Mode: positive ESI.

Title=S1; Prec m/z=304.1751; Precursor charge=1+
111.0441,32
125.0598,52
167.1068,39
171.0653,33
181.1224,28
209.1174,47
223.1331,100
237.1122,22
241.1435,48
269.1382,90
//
[M+NH4]+ of methyl 2-ethyl-4-[(3R,4R,5S)-5-hydroxy-4,5-dimethyl-2-oxooxolan-3-yl]-2-methyl-3-oxobutanoate (C14H22O6); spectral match. CCC(C)(C(=O)CC1C(=O)OC(C)(O)C1C)C(=O)OC. Compound class: Fatty Acyls. Retention 5.0 min.
Assigned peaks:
- m/z 111.0441 C6H7O2+
- m/z 125.0598 C7H9O2+
- m/z 167.1068 C10H15O2+
- m/z 171.0653 C8H11O4+
- m/z 181.1224 C11H17O2+
- m/z 209.1174 C12H17O3+ (loss of C2H9NO3)
- m/z 223.1331 C13H19O3+ (loss of CH7NO3)
- m/z 237.1122 C13H17O4+ (loss of CH9NO2)
- m/z 241.1435 C13H21O4+ (loss of CH5NO2)
- m/z 269.1382 C14H21O5+ (loss of H2O + NH3)

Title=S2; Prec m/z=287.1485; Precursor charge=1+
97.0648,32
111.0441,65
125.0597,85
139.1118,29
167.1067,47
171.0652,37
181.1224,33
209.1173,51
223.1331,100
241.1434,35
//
[M+H]+ of methyl 2-ethyl-4-[(3R,4R,5S)-5-hydroxy-4,5-dimethyl-2-oxooxolan-3-yl]-2-methyl-3-oxobutanoate (C14H22O6); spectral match. C(=O)(CC1C(=O)OC(C)(O)C1C)C(C)(CC)C(=O)OC. Class: Fatty Acyls. Retention 5.0 min.
Assigned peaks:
- m/z 97.0648 C6H9O+
- m/z 111.0441 C6H7O2+
- m/z 125.0597 C7H9O2+
- m/z 139.1118 C9H15O+
- m/z 167.1067 C10H15O2+
- m/z 171.0652 C8H11O4+
- m/z 181.1224 C11H17O2+
- m/z 209.1173 C12H17O3+ (loss of C2H6O3)
- m/z 223.1331 C13H19O3+ (loss of CH2O2 + H2O)
- m/z 241.1434 C13H21O4+ (loss of CH2O2)

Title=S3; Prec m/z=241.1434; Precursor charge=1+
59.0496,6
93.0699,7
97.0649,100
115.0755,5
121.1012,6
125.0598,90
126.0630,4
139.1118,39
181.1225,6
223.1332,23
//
Ion formula C13H21O4+; adduct and structure open. Retention 5.0 min.
Assigned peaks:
- m/z 59.0496 C3H7O+
- m/z 93.0699 C7H9+
- m/z 97.0649 C6H9O+
- m/z 115.0755 C6H11O2+
- m/z 121.1012 C9H13+
- m/z 125.0598 C7H9O2+
- m/z 139.1118 C9H15O+
- m/z 181.1225 C11H17O2+ (loss of C2H4O2)
- m/z 223.1332 C13H19O3+ (loss of H2O)

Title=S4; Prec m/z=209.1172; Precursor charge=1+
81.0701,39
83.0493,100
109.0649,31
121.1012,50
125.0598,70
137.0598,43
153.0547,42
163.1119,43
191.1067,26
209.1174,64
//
Ion formula C12H17O3+; adduct and structure open. Possibly an in-source product of S1. Retention 5.0 min.
Assigned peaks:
- m/z 81.0701 C6H9+
- m/z 83.0493 C5H7O+
- m/z 109.0649 C7H9O+
- m/z 121.1012 C9H13+ (loss of C3H4O3)
- m/z 125.0598 C7H9O2+ (loss of C5H8O)
- m/z 137.0598 C8H9O2+ (loss of C4H8O)
- m/z 153.0547 C8H9O3+ (loss of C4H8)
- m/z 163.1119 C11H15O+ (loss of CH2O2)
- m/z 191.1067 C12H15O2+ (loss of H2O)
- m/z 209.1174 C12H17O3+ (precursor)

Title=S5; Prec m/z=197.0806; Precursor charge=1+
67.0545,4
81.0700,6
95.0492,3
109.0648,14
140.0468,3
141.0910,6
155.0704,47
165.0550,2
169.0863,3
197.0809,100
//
Ion formula C10H13O4+; adduct and structure open. Likely class: Organooxygen compounds. May be an in-source fragment. Retention 5.0 min.
Assigned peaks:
- m/z 67.0545 C5H7+
- m/z 81.0700 C6H9+
- m/z 95.0492 C6H7O+
- m/z 109.0648 C7H9O+ (loss of C3H4O3)
- m/z 141.0910 C8H13O2+ (loss of C2O2)
- m/z 155.0704 C8H11O3+ (loss of C2H2O)
- m/z 165.0550 C9H9O3+ (loss of CH4O)
- m/z 169.0863 C9H13O3+ (loss of CO)
- m/z 197.0809 C10H13O4+ (precursor)

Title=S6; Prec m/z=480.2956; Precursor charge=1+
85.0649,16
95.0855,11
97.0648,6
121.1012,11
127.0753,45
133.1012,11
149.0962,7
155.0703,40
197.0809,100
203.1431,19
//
Ion C26H42NO7+, likely [M+NH4]+ of C26H38O7; structure open. Likely class: Pyrans. Retention 5.1 min.
Assigned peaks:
- m/z 85.0649 C5H9O+
- m/z 95.0855 C7H11+
- m/z 97.0648 C6H9O+
- m/z 121.1012 C9H13+
- m/z 127.0753 C7H11O2+
- m/z 133.1012 C10H13+
- m/z 149.0962 C10H13O+
- m/z 155.0703 C8H11O3+
- m/z 197.0809 C10H13O4+
- m/z 203.1431 C14H19O+
Ranked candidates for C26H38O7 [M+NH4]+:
- COc1c(C)c(C(C)(O)C=C(C)C(O)C(C)=CC2(C)OC(C)C3(C)C(C)OC23)oc(=O)c1C (in silico), p=0.11
- none of these, p=0.89

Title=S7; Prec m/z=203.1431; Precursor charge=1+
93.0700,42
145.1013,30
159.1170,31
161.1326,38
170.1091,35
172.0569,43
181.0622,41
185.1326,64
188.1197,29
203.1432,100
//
Ion formula C14H19O+; adduct and structure open. Retention 5.1 min.
Assigned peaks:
- m/z 93.0700 C7H9+
- m/z 145.1013 C11H13+ (loss of C3H6O)
- m/z 159.1170 C12H15+ (loss of C2H4O)
- m/z 161.1326 C12H17+ (loss of C2H2O)
- m/z 170.1091 C13H14+•
- m/z 185.1326 C14H17+ (loss of H2O)
- m/z 188.1197 C13H16O+•
- m/z 203.1432 C14H19O+ (precursor)

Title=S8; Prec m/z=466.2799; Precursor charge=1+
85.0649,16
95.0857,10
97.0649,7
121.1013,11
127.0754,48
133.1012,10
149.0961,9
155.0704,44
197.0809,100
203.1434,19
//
Level 3: related to the [M+NH4]+ ion of Verrucosidinol, COc1c(C)c(C(C)(O)C(O)C(C)=CC(C)=CC2(C)OC(C)C3(C)OC23)oc(=O)c1C, with +CH2 (+14.0157 Da). Likely C25H36O7, observed as [M+NH4]+. The scaffold is a hypothesis. Retention 5.1 min.
Assigned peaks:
- m/z 95.0857 C7H11+
- m/z 97.0649 C6H9O+
- m/z 121.1013 C9H13+
- m/z 127.0754 C7H11O2+
- m/z 133.1012 C10H13+
- m/z 149.0961 C10H13O+
- m/z 155.0704 C8H11O3+
- m/z 197.0809 C10H13O4+
- m/z 203.1434 C14H19O+

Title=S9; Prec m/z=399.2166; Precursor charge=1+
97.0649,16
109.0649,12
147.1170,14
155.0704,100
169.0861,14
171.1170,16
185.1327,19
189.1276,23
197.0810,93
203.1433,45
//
Ion formula C24H31O5+; adduct and structure open. Likely class: Fatty Acyls. Retention 5.1 min.
Assigned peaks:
- m/z 97.0649 C6H9O+
- m/z 109.0649 C7H9O+
- m/z 147.1170 C11H15+
- m/z 155.0704 C8H11O3+
- m/z 169.0861 C9H13O3+
- m/z 171.1170 C13H15+
- m/z 185.1327 C14H17+
- m/z 189.1276 C13H17O+
- m/z 197.0810 C10H13O4+
- m/z 203.1433 C14H19O+
Ranked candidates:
- Penicyrone B, COc1c(C)c(C(C)(O)C=C(C)C(O)C(C)=CC2(C)OC(C)C3(C)OC23)oc(=O)c1C as [M+H-2H2O]+, p=0.22
- Verrucosidin, COc1c(C)c(C2(C)OC2C(C)=CC(C)=CC2(C)OC(C)C3(C)OC23)oc(=O)c1C as [M+H-H2O]+, p=0.19
- Verrucosidinol, COc1c(C)c(C(C)(O)C(O)C(C)=CC(C)=CC2(C)OC(C)C3(C)OC23)oc(=O)c1C as [M+H-2H2O]+, p=0.16
- none of these, p=0.43

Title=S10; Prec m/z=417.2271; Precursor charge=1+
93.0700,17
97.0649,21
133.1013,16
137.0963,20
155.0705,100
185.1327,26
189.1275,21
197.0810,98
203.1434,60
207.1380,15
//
Ion formula C24H33O6+; adduct and structure open. Retention 5.1 min.
Assigned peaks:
- m/z 93.0700 C7H9+
- m/z 97.0649 C6H9O+
- m/z 133.1013 C10H13+
- m/z 137.0963 C9H13O+
- m/z 155.0705 C8H11O3+
- m/z 185.1327 C14H17+
- m/z 189.1275 C13H17O+
- m/z 197.0810 C10H13O4+
- m/z 203.1434 C14H19O+
- m/z 207.1380 C13H19O2+

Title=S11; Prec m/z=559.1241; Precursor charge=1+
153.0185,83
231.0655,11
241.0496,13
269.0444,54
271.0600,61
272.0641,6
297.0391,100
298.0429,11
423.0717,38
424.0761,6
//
Neutral formula C30H22O11 ([M+H]+); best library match Garcinia biflavonoid 1, SMILES c1cc(O)ccc1C1Oc2cc(O)cc(O)c2C(=O)C1c1c(O)cc(O)c2c1OC(c1ccc(O)cc1)C(O)C2=O. The isomer O=C1CC(c2ccc(O)cc2)Oc2c1c(O)cc(O)c2C1C(=O)c2c(O)cc(O)cc2OC1c1ccc(O)c(O)c1 fits about as well. Belongs to Phenylpropanoids and polyketides / Flavonoids. Retention 5.1 min.
Assigned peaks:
- m/z 153.0185 C7H5O4+
- m/z 231.0655 C13H11O4+
- m/z 241.0496 C14H9O4+
- m/z 269.0444 C15H9O5+
- m/z 271.0600 C15H11O5+
- m/z 297.0391 C16H9O6+
- m/z 423.0717 C22H15O9+

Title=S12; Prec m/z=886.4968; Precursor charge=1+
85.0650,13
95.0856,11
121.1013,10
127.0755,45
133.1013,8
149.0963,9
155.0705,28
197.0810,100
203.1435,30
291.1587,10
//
Neutral formula C24H34O7 ([2M+NH4]+); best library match Verrucosidinol, SMILES COc1c(C)c(C(C)(O)C(O)C(C)=CC(C)=CC2(C)OC(C)C3(C)OC23)oc(=O)c1C. Compound class: Lipids and lipid-like molecules / Fatty Acyls. Retention 5.1 min.
Assigned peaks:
- m/z 85.0650 C5H9O+
- m/z 95.0856 C7H11+
- m/z 121.1013 C9H13+
- m/z 127.0755 C7H11O2+
- m/z 133.1013 C10H13+
- m/z 149.0963 C10H13O+
- m/z 155.0705 C8H11O3+
- m/z 197.0810 C10H13O4+
- m/z 203.1435 C14H19O+
- m/z 291.1587 C17H23O4+

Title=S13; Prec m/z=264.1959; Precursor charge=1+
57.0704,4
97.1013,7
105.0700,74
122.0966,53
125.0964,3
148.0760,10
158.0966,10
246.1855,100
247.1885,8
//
Ion C16H26NO2+, likely [M+H]+ of C16H25NO2; structure open. Likely class: Fatty Acyls. Retention 5.1 min.
Assigned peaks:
- m/z 97.1013 C7H13+
- m/z 105.0700 C8H9+
- m/z 122.0966 C8H12N+
- m/z 148.0760 C9H10NO+
- m/z 246.1855 C16H24NO+ (loss of H2O)
Ranked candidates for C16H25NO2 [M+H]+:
- CCCCCC(O)CC(=O)NCCc1ccccc1 (in silico), p=0.19
- none of these, p=0.81

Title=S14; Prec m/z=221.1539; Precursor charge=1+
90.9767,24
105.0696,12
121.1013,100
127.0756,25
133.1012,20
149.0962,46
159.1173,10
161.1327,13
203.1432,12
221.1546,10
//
Ion formula C14H21O2+; adduct and structure open. Retention 5.1 min.
Assigned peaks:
- m/z 105.0696 C8H9+
- m/z 121.1013 C9H13+
- m/z 127.0756 C7H11O2+ (loss of C7H10)
- m/z 133.1012 C10H13+ (loss of C4H8O2)
- m/z 149.0962 C10H13O+ (loss of C4H8O)
- m/z 159.1173 C12H15+ (loss of C2H6O2)
- m/z 161.1327 C12H17+ (loss of C2H4O2)
- m/z 203.1432 C14H19O+ (loss of H2O)
- m/z 221.1546 C14H21O2+ (precursor)

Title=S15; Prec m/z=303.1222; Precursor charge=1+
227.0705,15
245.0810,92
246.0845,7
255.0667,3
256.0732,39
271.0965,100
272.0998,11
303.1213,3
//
Formula only (level 4): C17H18O5, [M+H]+. Retention 5.1 min.
Assigned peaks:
- m/z 227.0705 C14H11O3+ (loss of C3H8O2)
- m/z 245.0810 C14H13O4+ (loss of C3H6O)
- m/z 256.0732 C15H12O4+•
- m/z 271.0965 C16H15O4+ (loss of CH4O)
- m/z 303.1213 C17H19O5+ (precursor)

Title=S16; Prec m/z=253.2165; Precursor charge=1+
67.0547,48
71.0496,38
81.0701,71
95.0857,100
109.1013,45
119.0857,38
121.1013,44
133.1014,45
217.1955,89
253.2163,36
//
Ion formula C16H29O2+; adduct and structure open. Retention 5.2 min.
Assigned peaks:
- m/z 67.0547 C5H7+
- m/z 71.0496 C4H7O+
- m/z 81.0701 C6H9+
- m/z 95.0857 C7H11+
- m/z 109.1013 C8H13+
- m/z 119.0857 C9H11+
- m/z 121.1013 C9H13+
- m/z 133.1014 C10H13+
- m/z 217.1955 C16H25+ (loss of 2 H2O)
- m/z 253.2163 C16H29O2+ (precursor)

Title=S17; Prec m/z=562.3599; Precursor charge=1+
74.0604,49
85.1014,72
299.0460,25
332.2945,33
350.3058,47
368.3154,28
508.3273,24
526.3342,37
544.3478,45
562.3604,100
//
Ion formula C28H52NO10+; adduct and structure open. Likely class: Carboxylic acids and derivatives. Retention 5.2 min.
Assigned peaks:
- m/z 74.0604 C3H8NO+
- m/z 85.1014 C6H13+
- m/z 332.2945 C22H38NO+
- m/z 350.3058 C22H40NO2+
- m/z 368.3154 C22H42NO3+
- m/z 508.3273 C28H46NO7+ (loss of 3 H2O)
- m/z 544.3478 C28H50NO9+ (loss of H2O)
- m/z 562.3604 C28H52NO10+ (precursor)
Ranked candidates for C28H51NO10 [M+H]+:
- CCCCC(C)C(=O)C(CC(C)CC(O)CCCCCC(O)C(O)C(C)N)OC(=O)CC(CC(=O)O)C(=O)O, p=0.08
- CCCCC(C)C(=O)C(CC(C)CC(O)CCCCC(O)CC(O)C(C)N)OC(=O)CC(CC(=O)O)C(=O)O (in silico), p=0.04
- CCCCC(C)C(=O)C(CC(C)CCCCCCC(O)C(O)C(O)C(C)N)OC(=O)CC(CC(=O)O)C(=O)O (in silico), p=0.03
- none of these, p=0.85

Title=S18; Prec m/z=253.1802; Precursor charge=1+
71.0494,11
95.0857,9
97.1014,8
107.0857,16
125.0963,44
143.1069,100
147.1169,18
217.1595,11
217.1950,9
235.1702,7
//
Ion formula C15H25O3+; adduct and structure open. Retention 5.2 min.
Assigned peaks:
- m/z 71.0494 C4H7O+
- m/z 95.0857 C7H11+
- m/z 97.1014 C7H13+
- m/z 107.0857 C8H11+
- m/z 125.0963 C8H13O+
- m/z 143.1069 C8H15O2+
- m/z 147.1169 C11H15+
- m/z 217.1595 C15H21O+ (loss of 2 H2O)
- m/z 235.1702 C15H23O2+ (loss of H2O)

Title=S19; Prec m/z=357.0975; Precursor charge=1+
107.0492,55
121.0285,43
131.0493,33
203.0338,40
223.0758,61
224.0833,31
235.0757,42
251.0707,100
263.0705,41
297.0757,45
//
Neutral formula C19H16O7 ([M+H]+); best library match Butyrolactone II, SMILES COC(=O)C1(Cc2ccc(O)cc2)OC(=O)C(O)=C1c1ccc(O)cc1. Could also be COC(=O)C1(Cc2ccc(O)cc2)OC(=O)C(=O)C1c1ccc(O)cc1. Belongs to Lipids and lipid-like molecules > Fatty Acyls. Retention 5.2 min.
Assigned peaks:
- m/z 107.0492 C7H7O+
- m/z 121.0285 C7H5O2+
- m/z 131.0493 C9H7O+
- m/z 203.0338 C11H7O4+
- m/z 223.0758 C15H11O2+
- m/z 224.0833 C15H12O2+•
- m/z 235.0757 C16H11O2+
- m/z 251.0707 C16H11O3+
- m/z 263.0705 C17H11O3+ (loss of C2H6O4)

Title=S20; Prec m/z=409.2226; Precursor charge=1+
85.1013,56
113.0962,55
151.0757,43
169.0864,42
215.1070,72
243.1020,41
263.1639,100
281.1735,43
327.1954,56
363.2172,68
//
Ion C22H33O7+, likely [M+H]+ of C22H32O7; structure open. Retention 5.2 min.
Assigned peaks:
- m/z 85.1013 C6H13+
- m/z 113.0962 C7H13O+
- m/z 151.0757 C9H11O2+
- m/z 169.0864 C9H13O3+
- m/z 215.1070 C14H15O2+
- m/z 263.1639 C16H23O3+
- m/z 327.1954 C21H27O3+ (loss of CH6O4)
- m/z 363.2172 C21H31O5+ (loss of CH2O2)
Ranked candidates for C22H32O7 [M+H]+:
- Trichodermatide A, CCCCCCC1OC23CCC(O)C4(O)OC5=C(C(=O)C(O)CC5)C(CC1O2)C34, p=0.41
- none of these, p=0.59

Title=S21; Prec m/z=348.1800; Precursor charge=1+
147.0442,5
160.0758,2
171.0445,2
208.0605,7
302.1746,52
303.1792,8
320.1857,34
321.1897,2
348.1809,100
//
Best ion formula, uncertain: C19H26NO5+. Retention 5.2 min.
Assigned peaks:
- m/z 147.0442 C9H7O2+
- m/z 171.0445 C11H7O2+
- m/z 208.0605 C10H10NO4+
- m/z 302.1746 C18H24NO3+ (loss of CH2O2)
- m/z 320.1857 C18H26NO4+ (loss of CO)
- m/z 348.1809 C19H26NO5+ (precursor)

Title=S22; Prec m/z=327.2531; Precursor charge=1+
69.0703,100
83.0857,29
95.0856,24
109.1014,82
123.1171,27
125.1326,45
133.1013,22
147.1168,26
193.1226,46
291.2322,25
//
Ion C19H35O4+, likely [M+H]+ of C19H34O4; structure open. Retention 5.3 min.
Assigned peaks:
- m/z 69.0703 C5H9+
- m/z 83.0857 C6H11+
- m/z 95.0856 C7H11+
- m/z 109.1014 C8H13+
- m/z 123.1171 C9H15+
- m/z 125.1326 C9H17+
- m/z 133.1013 C10H13+
- m/z 147.1168 C11H15+
- m/z 291.2322 C19H31O2+ (loss of 2 H2O)

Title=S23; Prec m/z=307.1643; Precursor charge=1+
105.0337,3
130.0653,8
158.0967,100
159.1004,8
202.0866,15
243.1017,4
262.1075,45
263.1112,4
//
Ion formula C16H23N2O4+; adduct and structure open. Retention 5.3 min.
Assigned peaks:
- m/z 130.0653 C9H8N+
- m/z 158.0967 C11H12N+
- m/z 202.0866 C12H12NO2+
- m/z 243.1017 C15H15O3+ (loss of CH8N2O)
- m/z 262.1075 C14H16NO4+ (loss of C2H7N)

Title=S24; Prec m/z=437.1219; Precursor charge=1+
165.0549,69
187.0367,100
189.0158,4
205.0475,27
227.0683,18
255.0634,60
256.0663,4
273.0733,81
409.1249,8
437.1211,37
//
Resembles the [M+Na]+ spectrum of [7-methyl-6,8-dioxo-3-[(E)-prop-1-enyl]isochromen-7-yl] 4-hydroxy-2-methoxy-6-methylbenzoate (CC=CC1=CC2=CC(=O)C(C)(OC(=O)c3c(C)cc(O)cc3OC)C(=O)C2=CO1, m/z 419.1101); the precursor differs by +H2O. That gives C22H22NaO8+. The link is tentative. Retention 5.3 min.
Assigned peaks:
- m/z 165.0549 C9H9O3+
- m/z 187.0367 C9H8NaO3+
- m/z 205.0475 C9H10NaO4+
- m/z 227.0683 C12H12NaO3+
- m/z 255.0634 C13H12NaO4+
- m/z 273.0733 C13H14NaO5+
- m/z 437.1211 C22H22NaO8+ (precursor)

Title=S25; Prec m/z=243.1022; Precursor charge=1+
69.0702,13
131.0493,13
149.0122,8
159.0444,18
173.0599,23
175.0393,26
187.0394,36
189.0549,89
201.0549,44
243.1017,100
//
Ion formula C15H15O3+; adduct and structure open. Likely class: Coumarins and derivatives. Retention 5.3 min.
Assigned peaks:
- m/z 69.0702 C5H9+
- m/z 131.0493 C9H7O+
- m/z 159.0444 C10H7O2+ (loss of C5H8O)
- m/z 173.0599 C11H9O2+ (loss of C4H6O)
- m/z 175.0393 C10H7O3+ (loss of C5H8)
- m/z 187.0394 C11H7O3+ (loss of C4H8)
- m/z 189.0549 C11H9O3+ (loss of C4H6)
- m/z 201.0549 C12H9O3+ (loss of C3H6)
- m/z 243.1017 C15H15O3+ (precursor)

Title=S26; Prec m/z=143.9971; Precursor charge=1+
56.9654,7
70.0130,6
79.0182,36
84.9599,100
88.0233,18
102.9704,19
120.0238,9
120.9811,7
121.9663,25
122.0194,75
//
No confident match or formula. Retention 5.3 min.

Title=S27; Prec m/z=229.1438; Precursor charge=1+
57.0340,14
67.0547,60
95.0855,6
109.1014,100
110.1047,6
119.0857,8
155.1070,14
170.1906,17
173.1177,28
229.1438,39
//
Ion C12H21O4+, likely [M+H]+ of C12H20O4; structure open. Retention 5.3 min.
Assigned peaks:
- m/z 57.0340 C3H5O+
- m/z 67.0547 C5H7+
- m/z 95.0855 C7H11+
- m/z 109.1014 C8H13+
- m/z 119.0857 C9H11+
- m/z 155.1070 C9H15O2+ (loss of C3H6O2)
- m/z 173.1177 C9H17O3+ (loss of C3H4O)
- m/z 229.1438 C12H21O4+ (precursor)

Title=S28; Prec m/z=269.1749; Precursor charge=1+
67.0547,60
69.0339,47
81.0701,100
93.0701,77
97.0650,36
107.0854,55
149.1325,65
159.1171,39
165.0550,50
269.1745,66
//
Ion formula C15H25O4+; adduct and structure open. Retention 5.4 min.
Assigned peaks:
- m/z 67.0547 C5H7+
- m/z 69.0339 C4H5O+
- m/z 81.0701 C6H9+
- m/z 93.0701 C7H9+
- m/z 97.0650 C6H9O+
- m/z 107.0854 C8H11+
- m/z 149.1325 C11H17+
- m/z 159.1171 C12H15+
- m/z 269.1745 C15H25O4+ (precursor)

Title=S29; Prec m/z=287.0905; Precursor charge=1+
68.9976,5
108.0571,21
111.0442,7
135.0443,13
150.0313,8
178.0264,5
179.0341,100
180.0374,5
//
Ion C16H15O5+, likely [M+H]+ of C16H14O5; structure open. Retention 5.4 min.
Assigned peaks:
- m/z 68.9976 C3HO2+
- m/z 108.0571 C7H8O+•
- m/z 111.0442 C6H7O2+
- m/z 135.0443 C8H7O2+
- m/z 179.0341 C9H7O4+
Ranked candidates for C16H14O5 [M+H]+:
- 5,7-dihydroxy-4-(4-methoxyphenyl)-3,4-dihydrochromen-2-one, COc1ccc(C2CC(=O)Oc3cc(O)cc(O)c32)cc1, p=0.12
- none of these, p=0.88

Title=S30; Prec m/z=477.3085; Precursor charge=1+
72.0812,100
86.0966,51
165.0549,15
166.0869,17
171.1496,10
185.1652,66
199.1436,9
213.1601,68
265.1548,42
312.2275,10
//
Ion C25H41N4O5+, likely [M+H]+ of C25H40N4O5; structure open. Likely class: Polypeptides. Retention 5.4 min.
Assigned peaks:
- m/z 72.0812 C4H10N+
- m/z 86.0966 C5H12N+
- m/z 165.0549 C9H9O3+
- m/z 166.0869 C9H12NO2+
- m/z 171.1496 C9H19N2O+
- m/z 185.1652 C10H21N2O+
- m/z 199.1436 C10H19N2O2+
- m/z 213.1601 C11H21N2O2+
- m/z 265.1548 C14H21N2O3+
- m/z 312.2275 C16H30N3O3+
Ranked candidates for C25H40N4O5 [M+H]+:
- CCC(C)C(N)C(=O)NC(C(=O)NC(C(=O)NC(Cc1ccccc1)C(=O)O)C(C)C)C(C)C (in silico), p=0.19
- CC(C)CC(N)C(=O)NC(C(=O)NC(C(=O)NC(Cc1ccccc1)C(=O)O)C(C)C)C(C)C (in silico), p=0.03
- none of these, p=0.78

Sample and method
Acquired on: Q-Exactive plus
Sample: method: MS1 resolution 17K, TOP4; material: NIH standard mixture; dose: concentration level 1; run type: standard
Dataset: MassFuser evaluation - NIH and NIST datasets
